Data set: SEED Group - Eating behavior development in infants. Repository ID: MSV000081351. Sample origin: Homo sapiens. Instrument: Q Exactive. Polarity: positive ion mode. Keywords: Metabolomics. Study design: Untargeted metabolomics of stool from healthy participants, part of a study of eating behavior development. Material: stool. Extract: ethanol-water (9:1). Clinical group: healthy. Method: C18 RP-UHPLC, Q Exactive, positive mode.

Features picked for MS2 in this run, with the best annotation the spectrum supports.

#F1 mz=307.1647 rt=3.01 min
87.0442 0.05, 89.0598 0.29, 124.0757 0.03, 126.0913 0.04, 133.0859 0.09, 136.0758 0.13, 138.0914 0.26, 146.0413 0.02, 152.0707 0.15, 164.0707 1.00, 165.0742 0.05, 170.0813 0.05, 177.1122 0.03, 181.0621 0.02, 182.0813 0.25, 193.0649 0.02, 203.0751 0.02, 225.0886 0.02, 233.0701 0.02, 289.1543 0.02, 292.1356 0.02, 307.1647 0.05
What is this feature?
Formula C16H22N2O4 ([M+H]+), rings plus double bonds: 7. No structure assigned.
Fragment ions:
307.1647 = C16H23N2O4+ precursor
182.0813 = C9H12NO3+
170.0813 = C8H12NO3+
164.0707 = C9H10NO2+
152.0707 = C8H10NO2+
138.0914 = C8H12NO+
136.0758 = C8H10NO+
126.0913 = C7H12NO+
87.0442 = C4H7O2+

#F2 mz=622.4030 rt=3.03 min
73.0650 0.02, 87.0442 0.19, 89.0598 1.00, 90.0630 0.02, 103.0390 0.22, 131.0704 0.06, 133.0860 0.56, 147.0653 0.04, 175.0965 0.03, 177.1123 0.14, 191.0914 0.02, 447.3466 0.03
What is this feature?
Likely formula C27H56O14 ([M+NH4]+, ion C27H60NO14+). Class: Organooxygen compounds. Confidence 0.94.
Structure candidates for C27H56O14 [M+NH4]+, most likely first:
COCCOCCOCCOCCOCCOCCOCCOCCOCCOCCOCCOCCOCCO: 0.30
CC(O)COCCOCCOCCOCCOCCOCCOCCOCCOCCOCCOCCOCCO (in silico): 0.04
not listed: 0.66
Fragment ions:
177.1123 = C8H17O4+
131.0704 = C6H11O3+
103.0390 = C4H7O3+
89.0598 = C4H9O2+
87.0442 = C4H7O2+

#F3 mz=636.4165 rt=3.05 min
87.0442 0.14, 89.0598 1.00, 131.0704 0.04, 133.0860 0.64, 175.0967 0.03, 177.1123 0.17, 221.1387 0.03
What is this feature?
Likely formula C28H58O14 ([M+NH4]+, ion C28H62NO14+). Class: Organooxygen compounds. Confidence 0.94.
Structure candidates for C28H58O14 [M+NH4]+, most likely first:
CCOCCOCCOCCOCCOCCOCCOCCOCCOCCOCCOCCOCCOCCO: 0.19
OCCOCCOCCOCCOCCOCCOCCCCOCCOCCOCCOCCOCCOCCO (in silico): 0.13
not listed: 0.68
Fragment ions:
177.1123 = C8H17O4+
131.0704 = C6H11O3+
89.0598 = C4H9O2+
87.0442 = C4H7O2+
